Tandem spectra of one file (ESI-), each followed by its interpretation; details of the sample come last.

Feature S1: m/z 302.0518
strong (>30%): 110.0234 [C5H4NO2-]
medium (5-30%): 240.0511 [C10H10NO6-] 128.0340 [C5H6NO3-]
weak (<5%): 196.0608 146.0448 111.0074 [C5H3O3-]
Interpretation: Likely formula C11H13NO9 ([M-H]-, ion C11H12NO9-). Class: Carboxylic acids and derivatives. (p = 0.98). RT = 0.2 min Energy setting: 32.5.
Possible structures for C11H13NO9 [M-H]- (probability): O=C(O)CCC(C(=O)O)N1C(=O)CC(O)(CC(=O)O)C1=O, p=0.12; O=C(O)C=C(CC(=O)NC(CCC(=O)O)C(=O)O)C(=O)O (in silico), p=0.11; something else, p=0.77

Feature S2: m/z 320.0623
strong (>30%): 110.0234 [C5H4NO2-]
medium (5-30%): 240.0510 [C10H10NO6-] 172.0606 [C7H10NO4-] 128.0340 [C5H6NO3-] 111.0074 [C5H3O3-] 86.0232
weak (<5%): 284.0413 216.0507 196.0606 [C9H10NO4-] 146.0447
Interpretation: Composition C11H14NO10-; not identified further. Another ion of the same compound would help confirm this. (p = 0.97). RT = 0.2 min Energy setting: 32.5.

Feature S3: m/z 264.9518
strong (>30%): 166.9740 [C3H4O6P-] 78.9575
medium (5-30%): 176.9349 [H3O7P2-] 158.9245 [HO6P2-] 122.9840
weak (<5%): 184.9845 [C3H6O7P-] 148.9633 136.9633 96.9681
Interpretation: [M-H]- of 2,3-bisphospho-D-glycerate (C3H8O10P2); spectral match. O=C(O)C(COP(=O)(O)O)OP(=O)(O)O. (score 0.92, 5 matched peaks). RT = 0.2 min Energy setting: 32.5.

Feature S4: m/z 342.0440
strong (>30%): 238.0329 [C8H9NNaO6-] 194.0426 [C7H9NNaO4-] 168.0270 [C5H7NNaO4-] 166.0476 [C6H9NNaO3-]
medium (5-30%): 342.0440 [C11H13NNaO10- precursor] 220.0219 [C8H7NNaO5-] 111.0075 [C5H3O3-] 94.9233 92.9267 87.0072
weak (<5%): 284.7182 272.0902 213.0011 [C6H6NaO7-] 128.0340 [C5H6NO3-]
Interpretation: Likely formula C11H15NO10 ([M+Na-2H]-, ion C11H13NNaO10-). Class: Carboxylic acids and derivatives. Another ion of the same compound would help confirm this. (p = 0.93). RT = 0.2 min Energy setting: 32.5.

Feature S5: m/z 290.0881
strong (>30%): 200.0556 [C8H10NO5-] 128.0340 [C5H6NO3-] 87.0073
medium (5-30%): 290.0892 [C11H16NO8- precursor] 170.0447 [C7H8NO4-] 168.0655 [C8H10NO3-] 142.0500 [C6H8NO3-] 138.0548 [C7H8NO2-] 126.0549 [C6H8NO2-] 112.0392 [C5H6NO2-] 83.0124 58.0282
weak (<5%): 101.0229 59.0124
Interpretation: Likely formula C11H17NO8 ([M-H]-, ion C11H16NO8-). (p = 0.99). RT = 0.2 min Energy setting: 32.5.
Possible structures for C11H17NO8 [M-H]- (probability): 5-N-Acetyl-2-deoxy-2,3-didehydro-neuraminic acid, CC(=O)NC1C(O)C=C(C(=O)O)OC1C(O)C(O)CO, p=0.27; CC(=O)NC1C2CC(O)(OC1C(O)C(O)CO)C(=O)O2, p=0.16; CC(=O)NC1C2CC(O)(C(=O)O)OC1C(O)C(CO)O2, p=0.05; N-acetyl-2,7-anhydro-alpha-neuraminic acid, CC(=O)NC1C(O)CC2(C(=O)O)OC(C(O)CO)C1O2, p=0.03; something else, p=0.49

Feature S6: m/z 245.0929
strong (>30%): 245.0927 [C13H13N2O3- precursor] 203.0819 [C11H11N2O2-] 74.0232
medium (5-30%): 201.1024 [C12H13N2O-] 171.0054 159.0917 [C10H11N2-] 152.9949 116.0491 116.0340 [C4H6NO3- (piece *C(N=C(C)O)C(=O)O)] 98.0233 94.9236 92.9265 70.0283 58.0283
Interpretation: Putatively N-Acetyltryptophan (C13H14N2O3, [M-H]-): CC(O)=NC(Cc1c[nH]c2ccccc12)C(=O)O. RT = 0.2 min Energy setting: 32.5.

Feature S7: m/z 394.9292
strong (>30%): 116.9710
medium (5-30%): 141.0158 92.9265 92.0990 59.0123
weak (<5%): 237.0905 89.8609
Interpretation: No confident match or formula. RT = 0.3 min Energy setting: 32.5.

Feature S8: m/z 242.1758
strong (>30%): 242.1757 [C13H24NO3- precursor] 225.1492 [C13H21O3-]
medium (5-30%): 224.1643 [C13H22NO2-] 181.1592 [C12H21O-] 61.9867
weak (<5%): 92.1019
Interpretation: Composition C13H24NO3-; not identified further. Class: Fatty Acyls. (p = 1.00). RT = 0.4 min Energy setting: 32.5.

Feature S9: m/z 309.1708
strong (>30%): 309.1710 [C17H25O5- precursor] 209.1538 [C13H21O2-] 152.0833 [C9H12O2-•]
medium (5-30%): 265.1822 252.0989 [C13H16O5-•] 151.0751 [C9H11O2-] 147.0933 54.8973
Interpretation: Likely formula C17H26O5 ([M-H]-, ion C17H25O5-). (p = 0.95). RT = 0.8 min Energy setting: 32.5.

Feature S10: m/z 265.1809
strong (>30%): 247.1701 [C16H23O2-]
weak (<5%): 247.1488 219.1752 166.9736 92.1006
Interpretation: Likely formula C16H26O3 ([M-H]-, ion C16H25O3-). (p = 0.79). RT = 1.5 min Energy setting: 32.5.
Possible structures for C16H26O3 [M-H]- (probability): 1-(3,5-ditert-butyl-4-hydroxyphenyl)ethane-1,2-diol, CC(C)(C)c1cc(C(O)CO)cc(C(C)(C)C)c1O, p=0.19; something else, p=0.81

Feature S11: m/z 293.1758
strong (>30%): 293.1762 [C17H25O4- precursor] 192.1151 [C12H16O2-•] 191.1071 [C12H15O2-]
medium (5-30%): 269.1128 237.1131 [C13H17O4-] 236.1052 [C13H16O4-•] 207.1014 [C12H15O3-] 206.0943 [C12H14O3-•] 180.0788 [C10H12O3-•]
Interpretation: Composition C17H25O4-; not identified further. (p = 1.00). RT = 1.5 min Energy setting: 32.5.

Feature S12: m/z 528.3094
strong (>30%): 331.2642
medium (5-30%): 214.0486 [C5H13NO6P-]
weak (<5%): 287.2763 278.7826 258.1660 196.0385 92.1005 78.9574 59.0123
Interpretation: [M-H]- of LPE 22:4, C27H48NO7P (rule-based lipid annotation). RT = 2.4 min Energy setting: 32.5.

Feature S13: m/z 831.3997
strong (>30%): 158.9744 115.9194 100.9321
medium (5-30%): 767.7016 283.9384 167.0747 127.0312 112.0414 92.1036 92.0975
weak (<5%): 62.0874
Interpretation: No confident match or formula. RT = 2.5 min Energy setting: 32.5.

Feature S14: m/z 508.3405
strong (>30%): 283.2641 [C18H35O2-]
medium (5-30%): 508.3412 [C25H51NO7P- precursor] 224.0688 [C7H15NO5P-] 78.9576
weak (<5%): 242.0801 92.1009
Interpretation: Likely formula C25H52NO7P ([M-H]-, ion C25H51NO7P-). (p = 0.99). RT = 2.6 min Energy setting: 32.5.
Possible structures for C25H52NO7P [M-H]- (probability): CCCCCCCCCCCCCCCCCC(=O)OCC(O)COP(=O)(O)OCCN(C)C, p=0.47; something else, p=0.53

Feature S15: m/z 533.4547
strong (>30%): 255.2327 [C16H31O2-]
medium (5-30%): 533.4560 [C32H62NaO4- precursor]
Interpretation: Composition C32H62NaO4-; not identified further. Another ion of the same compound would help confirm this. (p = 0.96). RT = 2.7 min Energy setting: 32.5.

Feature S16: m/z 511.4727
strong (>30%): 255.2327 [C16H31O2-]
weak (<5%): 92.0987
Interpretation: Composition C32H63O4-; not identified further. (p = 0.97). RT = 2.7 min Energy setting: 32.5.

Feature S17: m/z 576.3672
strong (>30%): 253.2171 [C16H29O2-] 143.1063 [C8H15O2-]
medium (5-30%): 483.0729 402.7358 140.0102
weak (<5%): 374.9524 99.9685 73.9455
Interpretation: Lipid: PE 8:0_16:1 (C29H56NO8P, [M-H]-). RT = 2.8 min Energy setting: 32.5.

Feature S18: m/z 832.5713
strong (>30%): 295.2277 255.2327 [C16H31O2-]
medium (5-30%): 758.5323 [C41H77NO9P-] 486.7084 277.2184 195.1385 [C12H19O2-] 168.0423 [C4H11NO4P-] 78.9574 59.0124
weak (<5%): 264.7491 238.2571 161.9092 92.1009
Interpretation: Level 3: C42H80NO9P | [M+CH3COO]- | PC 34:2;O or isomer. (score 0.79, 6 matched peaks). RT = 3.0 min Energy setting: 32.5.

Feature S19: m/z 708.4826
strong (>30%): 283.2646 143.1065 [C8H15O2-]
medium (5-30%): 92.1023 59.0124
weak (<5%): 634.4457 543.1334 508.3362 501.8727 229.1267 168.0425 92.0908 61.0668
Interpretation: Lipid: PC 8:0_18:0 (C34H68NO8P, [M+CH3COO]-). RT = 3.0 min Energy setting: 32.5.

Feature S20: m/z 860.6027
strong (>30%): 295.2277 [C18H31O3-] 283.2649
medium (5-30%): 829.9009 786.5681 283.1462 [C15H24O3P-] 277.2174 241.8535 195.1381 [C12H19O2-] 137.1523
Interpretation: Lipid PC 36:2;O (C44H84NO9P, [M+CH3COO]-); chains and positions are not fixed. (p = 0.92). RT = 3.1 min Energy setting: 32.5.

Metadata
Sample origin: Homo sapiens
MS platform: Thermo Q Exactive Orbitrap
Preparation in this study: 10 million reticulocytes extracted in cold MeOH:MeCN:H2O (5:3:2); UHPLC-MS on Thermo Q Exactive, positive and negative polarity, metabolomics and lipidomics; LipidSearch for lipids.
Material: cultured CD34+-derived reticulocytes
Method: lipidomics, negative mode
Extract: MeOH:MeCN:H2O (5:3:2)
Data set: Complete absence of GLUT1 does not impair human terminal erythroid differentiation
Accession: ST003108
